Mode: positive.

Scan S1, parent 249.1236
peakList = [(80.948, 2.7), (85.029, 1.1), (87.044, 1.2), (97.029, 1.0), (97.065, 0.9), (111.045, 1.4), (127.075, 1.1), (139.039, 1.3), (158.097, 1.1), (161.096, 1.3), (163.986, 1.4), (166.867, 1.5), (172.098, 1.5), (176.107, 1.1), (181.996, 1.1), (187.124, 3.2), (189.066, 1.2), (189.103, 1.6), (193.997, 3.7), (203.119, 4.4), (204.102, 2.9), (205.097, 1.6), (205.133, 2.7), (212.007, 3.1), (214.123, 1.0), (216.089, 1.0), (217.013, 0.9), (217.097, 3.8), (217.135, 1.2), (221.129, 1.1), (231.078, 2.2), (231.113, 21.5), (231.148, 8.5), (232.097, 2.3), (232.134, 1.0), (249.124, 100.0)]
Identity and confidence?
Composition C13H17N2O3+; not identified further. It comes off at 0.7 min.
Annotated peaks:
- 85.029: C4H5O2+ (loss of C9H12N2O)
- 87.044: C4H7O2+ (loss of C9H10N2O)
- 97.029: C5H5O2+ (loss of C8H12N2O)
- 97.065: C6H9O+ (loss of C7H8N2O2)
- 111.045: C6H7O2+ (loss of C7H10N2O)
- 127.075: C7H11O2+ (loss of C6H6N2O)
- 139.039: C7H7O3+ (loss of C6H10N2)
- 158.097: C11H12N+ (loss of C2H5NO3)
- 161.096: C11H13O+ (loss of C2H4N2O2)
- 172.098: C8H14NO3+ (loss of C5H3N)
- 176.107: C11H14NO+ (loss of C2H3NO2)
- 187.124: C12H15N2+ (loss of CH2O3)
- 189.066: C10H9N2O2+ (loss of C3H8O)
- 189.103: C11H13N2O+ (loss of C2H4O2)
- 203.119: C12H15N2O+ (loss of CH2O2)
- 204.102: C12H14NO2+ (loss of CH3NO)
- 205.097: C11H13N2O2+ (loss of C2H4O)
- 205.133: C12H17N2O+ (loss of CO2)
- 217.097: C12H13N2O2+ (loss of CH4O)
- 221.129: C12H17N2O2+ (loss of CO)
- 231.113: C13H15N2O2+ (loss of H2O)
- 232.097: C13H14NO3+ (loss of NH3)
- 249.124: C13H17N2O3+ (precursor)

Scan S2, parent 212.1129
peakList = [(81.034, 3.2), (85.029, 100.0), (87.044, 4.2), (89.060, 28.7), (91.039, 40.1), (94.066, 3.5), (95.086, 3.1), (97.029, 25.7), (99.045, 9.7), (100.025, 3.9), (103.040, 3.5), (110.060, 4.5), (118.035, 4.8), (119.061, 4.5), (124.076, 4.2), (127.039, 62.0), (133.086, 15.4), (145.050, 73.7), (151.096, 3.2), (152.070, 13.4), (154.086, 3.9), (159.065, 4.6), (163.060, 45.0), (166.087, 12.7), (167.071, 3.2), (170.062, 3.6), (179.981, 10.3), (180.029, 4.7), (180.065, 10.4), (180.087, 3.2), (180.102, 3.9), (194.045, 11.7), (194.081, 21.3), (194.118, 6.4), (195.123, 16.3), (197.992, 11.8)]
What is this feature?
Ion C7H18NO6+, likely [M+NH4]+ of C7H14O6; structure open. It comes off at 0.8 min.
Annotated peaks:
- 85.029: C4H5O2+ (loss of C3H13NO4)
- 87.044: C4H7O2+ (loss of C3H11NO4)
- 89.060: C4H9O2+ (loss of C3H9NO4)
- 91.039: C3H7O3+ (loss of C4H11NO3)
- 97.029: C5H5O2+ (loss of C2H13NO4)
- 99.045: C5H7O2+ (loss of C2H11NO4)
- 127.039: C6H7O3+ (loss of CH11NO3)
- 133.086: C6H13O3+ (loss of CH5NO3)
- 145.050: C6H9O4+ (loss of CH9NO2)
- 159.065: C7H11O4+ (loss of 2 H2O + NH3)
- 163.060: C6H11O5+ (loss of CH7NO)

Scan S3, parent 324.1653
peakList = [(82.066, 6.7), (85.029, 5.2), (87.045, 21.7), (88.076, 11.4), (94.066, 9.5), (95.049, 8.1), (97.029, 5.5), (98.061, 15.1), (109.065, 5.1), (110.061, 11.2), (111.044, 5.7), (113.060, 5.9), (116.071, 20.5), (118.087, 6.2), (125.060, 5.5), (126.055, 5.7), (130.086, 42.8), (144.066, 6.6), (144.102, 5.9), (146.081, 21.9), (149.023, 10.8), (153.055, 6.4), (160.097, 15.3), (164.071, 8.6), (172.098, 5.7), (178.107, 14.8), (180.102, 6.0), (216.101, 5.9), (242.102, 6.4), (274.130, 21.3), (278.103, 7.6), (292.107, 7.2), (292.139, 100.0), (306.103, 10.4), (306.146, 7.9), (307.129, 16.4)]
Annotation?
Ion C13H26NO8+, likely [M+H]+ of C13H25NO8; structure open. Class: Organooxygen compounds. It comes off at 0.9 min.
Annotated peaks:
- 82.066: C5H8N+
- 85.029: C4H5O2+
- 87.045: C4H7O2+
- 88.076: C4H10NO+
- 94.066: C6H8N+
- 95.049: C6H7O+
- 97.029: C5H5O2+
- 98.061: C5H8NO+
- 109.065: C7H9O+
- 110.061: C6H8NO+
- 111.044: C6H7O2+
- 113.060: C6H9O2+
- 116.071: C5H10NO2+
- 118.087: C5H12NO2+
- 125.060: C7H9O2+ (loss of C6H17NO6)
- 126.055: C6H8NO2+ (loss of C7H18O6)
- 130.086: C6H12NO2+ (loss of C7H14O6)
- 144.066: C6H10NO3+ (loss of C7H16O5)
- 144.102: C7H14NO2+ (loss of C6H12O6)
- 146.081: C6H12NO3+ (loss of C7H14O5)
- 149.023: C8H5O3+ (loss of C5H21NO5)
- 153.055: C8H9O3+ (loss of C5H17NO5)
- 160.097: C7H14NO3+ (loss of C6H12O5)
- 164.071: C9H10NO2+ (loss of C4H16O6)
- 172.098: C8H14NO3+ (loss of C5H12O5)
- 178.107: C7H16NO4+ (loss of C6H10O4)
- 180.102: C10H14NO2+ (loss of C3H12O6)
- 274.130: C12H20NO6+ (loss of CH6O2)
- 292.139: C12H22NO7+ (loss of CH4O)

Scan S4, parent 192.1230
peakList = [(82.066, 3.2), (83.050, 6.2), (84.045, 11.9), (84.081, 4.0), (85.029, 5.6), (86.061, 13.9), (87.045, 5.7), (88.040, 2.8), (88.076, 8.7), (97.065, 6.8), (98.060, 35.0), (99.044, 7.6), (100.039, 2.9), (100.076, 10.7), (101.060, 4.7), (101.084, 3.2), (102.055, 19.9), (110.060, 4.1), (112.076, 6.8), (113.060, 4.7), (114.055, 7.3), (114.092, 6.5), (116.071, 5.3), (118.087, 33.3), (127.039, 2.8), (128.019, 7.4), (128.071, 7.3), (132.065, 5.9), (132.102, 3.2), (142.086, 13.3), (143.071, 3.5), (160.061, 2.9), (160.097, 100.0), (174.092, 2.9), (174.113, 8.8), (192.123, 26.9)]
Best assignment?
Composition C8H18NO4+; not identified further. Class: Organooxygen compounds. It comes off at 0.9 min.
Annotated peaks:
- 83.050: C5H7O+ (loss of C3H11NO3)
- 84.045: C4H6NO+ (loss of C4H12O3)
- 84.081: C5H10N+ (loss of C3H8O4)
- 85.029: C4H5O2+ (loss of C4H13NO2)
- 86.061: C4H8NO+ (loss of C4H10O3)
- 87.045: C4H7O2+ (loss of C4H11NO2)
- 88.076: C4H10NO+ (loss of C4H8O3)
- 97.065: C6H9O+ (loss of C2H9NO3)
- 98.060: C5H8NO+ (loss of C3H10O3)
- 99.044: C5H7O2+ (loss of C3H11NO2)
- 100.076: C5H10NO+ (loss of C3H8O3)
- 101.060: C5H9O2+ (loss of C3H9NO2)
- 102.055: C4H8NO2+ (loss of C4H10O2)
- 110.060: C6H8NO+ (loss of C2H10O3)
- 112.076: C6H10NO+ (loss of C2H8O3)
- 113.060: C6H9O2+ (loss of C2H9NO2)
- 114.055: C5H8NO2+ (loss of C3H10O2)
- 114.092: C6H12NO+ (loss of C2H6O3)
- 116.071: C5H10NO2+ (loss of C3H8O2)
- 118.087: C5H12NO2+ (loss of C3H6O2)
- 128.071: C6H10NO2+ (loss of C2H8O2)
- 132.065: C5H10NO3+ (loss of C3H8O)
- 142.086: C7H12NO2+ (loss of CH6O2)
- 160.097: C7H14NO3+ (loss of CH4O)
- 174.113: C8H16NO3+ (loss of H2O)
- 192.123: C8H18NO4+ (precursor)

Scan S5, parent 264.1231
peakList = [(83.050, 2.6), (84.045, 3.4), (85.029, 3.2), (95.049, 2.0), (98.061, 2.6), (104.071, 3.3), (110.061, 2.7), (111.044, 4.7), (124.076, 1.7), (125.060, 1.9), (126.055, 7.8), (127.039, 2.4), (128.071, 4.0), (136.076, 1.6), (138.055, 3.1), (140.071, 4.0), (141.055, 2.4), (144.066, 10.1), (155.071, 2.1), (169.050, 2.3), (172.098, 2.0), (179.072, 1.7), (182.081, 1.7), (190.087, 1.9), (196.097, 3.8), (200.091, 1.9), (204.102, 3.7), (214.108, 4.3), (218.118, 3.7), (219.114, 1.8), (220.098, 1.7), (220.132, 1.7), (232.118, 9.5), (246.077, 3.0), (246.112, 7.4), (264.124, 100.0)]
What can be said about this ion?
Composition C14H18NO4+; not identified further. It comes off at 0.8 min.
Annotated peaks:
- 83.050: C5H7O+ (loss of C9H11NO3)
- 84.045: C4H6NO+ (loss of C10H12O3)
- 85.029: C4H5O2+ (loss of C10H13NO2)
- 95.049: C6H7O+ (loss of C8H11NO3)
- 98.061: C5H8NO+ (loss of C9H10O3)
- 104.071: C4H10NO2+ (loss of C10H8O2)
- 110.061: C6H8NO+ (loss of C8H10O3)
- 111.044: C6H7O2+ (loss of C8H11NO2)
- 124.076: C7H10NO+ (loss of C7H8O3)
- 125.060: C7H9O2+ (loss of C7H9NO2)
- 126.055: C6H8NO2+ (loss of C8H10O2)
- 127.039: C6H7O3+ (loss of C8H11NO)
- 128.071: C6H10NO2+ (loss of C8H8O2)
- 136.076: C8H10NO+ (loss of C6H8O3)
- 138.055: C7H8NO2+ (loss of C7H10O2)
- 140.071: C7H10NO2+ (loss of C7H8O2)
- 141.055: C7H9O3+ (loss of C7H9NO)
- 144.066: C6H10NO3+ (loss of C8H8O)
- 155.071: C8H11O3+ (loss of C6H7NO)
- 169.050: C8H9O4+ (loss of C6H9N)
- 172.098: C8H14NO3+ (loss of C6H4O)
- 179.072: C10H11O3+ (loss of C4H7NO)
- 182.081: C9H12NO3+ (loss of C5H6O)
- 190.087: C11H12NO2+ (loss of C3H6O2)
- 196.097: C10H14NO3+ (loss of C4H4O)
- 204.102: C12H14NO2+ (loss of C2H4O2)
- 214.108: C10H16NO4+ (loss of C4H2)
- 218.118: C13H16NO2+ (loss of CH2O2)
- 220.098: C12H14NO3+ (loss of C2H4O)
- 264.124: C14H18NO4+ (precursor)

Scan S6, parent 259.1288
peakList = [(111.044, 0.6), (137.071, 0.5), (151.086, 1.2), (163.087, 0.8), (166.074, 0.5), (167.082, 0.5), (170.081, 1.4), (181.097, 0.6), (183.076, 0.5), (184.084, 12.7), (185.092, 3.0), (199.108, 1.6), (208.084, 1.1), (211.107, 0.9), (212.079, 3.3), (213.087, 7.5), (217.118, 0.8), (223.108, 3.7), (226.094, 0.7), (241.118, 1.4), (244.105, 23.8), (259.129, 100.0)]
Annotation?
Ion C11H19N2O5+, likely [M+H]+ of C11H18N2O5; structure open. It comes off at 0.9 min.
Chance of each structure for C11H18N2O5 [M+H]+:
- aplysiapalythine C, CN=C1CC(O)(CO)CC(NCC(=O)O)=C1OC, p=29%
- COC1=C(NC=C(O)CO)CC(O)(CO)CC1=N (in silico), p=6%
- none of these, p=65%
Annotated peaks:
- 151.086: C8H11N2O+ (loss of C3H8O4)
- 170.081: C8H12NO3+ (loss of C3H7NO2)
- 184.084: C8H12N2O3+•
- 185.092: C8H13N2O3+ (loss of C3H6O2)
- 199.108: C9H15N2O3+ (loss of C2H4O2)
- 212.079: C9H12N2O4+•
- 213.087: C9H13N2O4+ (loss of C2H6O)
- 223.108: C11H15N2O3+ (loss of 2 H2O)
- 241.118: C11H17N2O4+ (loss of H2O)
- 244.105: C10H16N2O5+•
- 259.129: C11H19N2O5+ (precursor)

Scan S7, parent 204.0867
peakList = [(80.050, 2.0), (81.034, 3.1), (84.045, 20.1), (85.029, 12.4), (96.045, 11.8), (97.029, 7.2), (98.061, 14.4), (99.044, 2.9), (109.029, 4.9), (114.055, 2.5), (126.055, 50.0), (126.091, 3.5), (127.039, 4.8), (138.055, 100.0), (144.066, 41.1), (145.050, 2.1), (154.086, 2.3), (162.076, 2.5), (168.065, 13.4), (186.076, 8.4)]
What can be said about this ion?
Composition C8H14NO5+; not identified further. May be an in-source fragment. It comes off at 0.9 min.
Annotated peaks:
- 84.045: C4H6NO+ (loss of C4H8O4)
- 85.029: C4H5O2+ (loss of C4H9NO3)
- 96.045: C5H6NO+ (loss of C3H8O4)
- 97.029: C5H5O2+ (loss of C3H9NO3)
- 98.061: C5H8NO+ (loss of C3H6O4)
- 109.029: C6H5O2+ (loss of C2H9NO3)
- 126.055: C6H8NO2+ (loss of C2H6O3)
- 127.039: C6H7O3+ (loss of C2H7NO2)
- 138.055: C7H8NO2+ (loss of CH6O3)
- 144.066: C6H10NO3+ (loss of C2H4O2)
- 168.065: C8H10NO3+ (loss of 2 H2O)
- 186.076: C8H12NO4+ (loss of H2O)

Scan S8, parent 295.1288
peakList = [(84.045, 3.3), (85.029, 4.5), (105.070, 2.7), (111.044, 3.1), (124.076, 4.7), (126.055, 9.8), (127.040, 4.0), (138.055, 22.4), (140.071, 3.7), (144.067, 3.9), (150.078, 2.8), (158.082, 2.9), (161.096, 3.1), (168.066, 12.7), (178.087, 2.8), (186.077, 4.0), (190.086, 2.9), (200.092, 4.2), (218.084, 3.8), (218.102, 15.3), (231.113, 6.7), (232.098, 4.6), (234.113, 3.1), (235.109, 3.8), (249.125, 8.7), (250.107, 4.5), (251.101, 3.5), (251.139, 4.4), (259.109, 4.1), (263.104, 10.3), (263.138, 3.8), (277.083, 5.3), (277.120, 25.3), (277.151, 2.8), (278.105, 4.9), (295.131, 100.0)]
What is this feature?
Composition C14H19N2O5+; not identified further. It comes off at 0.8 min.
Annotated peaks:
- 84.045: C4H6NO+
- 85.029: C4H5O2+
- 105.070: C8H9+ (loss of C6H10N2O5)
- 111.044: C6H7O2+ (loss of C8H12N2O3)
- 124.076: C7H10NO+ (loss of C7H9NO4)
- 126.055: C6H8NO2+ (loss of C8H11NO3)
- 127.040: C6H7O3+ (loss of C8H12N2O2)
- 138.055: C7H8NO2+ (loss of C7H11NO3)
- 140.071: C7H10NO2+ (loss of C7H9NO3)
- 144.067: C6H10NO3+ (loss of C8H9NO2)
- 158.082: C7H12NO3+ (loss of C7H7NO2)
- 161.096: C11H13O+ (loss of C3H6N2O4)
- 168.066: C8H10NO3+ (loss of C6H9NO2)
- 178.087: C10H12NO2+ (loss of C4H7NO3)
- 186.077: C8H12NO4+ (loss of C6H7NO)
- 190.086: C11H12NO2+ (loss of C3H7NO3)
- 200.092: C9H14NO4+ (loss of C5H5NO)
- 231.113: C13H15N2O2+ (loss of CH2O2 + H2O)
- 234.113: C13H16NO3+ (loss of CH3NO2)
- 235.109: C12H15N2O3+ (loss of C2H4O2)
- 249.125: C13H17N2O3+ (loss of CH2O2)
- 250.107: C13H16NO4+ (loss of CH3NO)
- 251.139: C13H19N2O3+ (loss of CO2)
- 259.109: C14H15N2O3+ (loss of 2 H2O)
- 263.104: C13H15N2O4+ (loss of CH4O)
- 277.120: C14H17N2O4+ (loss of H2O)
- 295.131: C14H19N2O5+ (precursor)

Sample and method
Instrument: Q Exactive
Preparation in this study: Solid-phase extraction (PPL) of seawater DOM; 2D-LC with first-dimension fractionation, then reversed-phase LC-MS/MS on Q Exactive, acidic and basic conditions.
Run type: pooled QC
Method: acidic mobile phase
Study: 2D-DOM I
Accession: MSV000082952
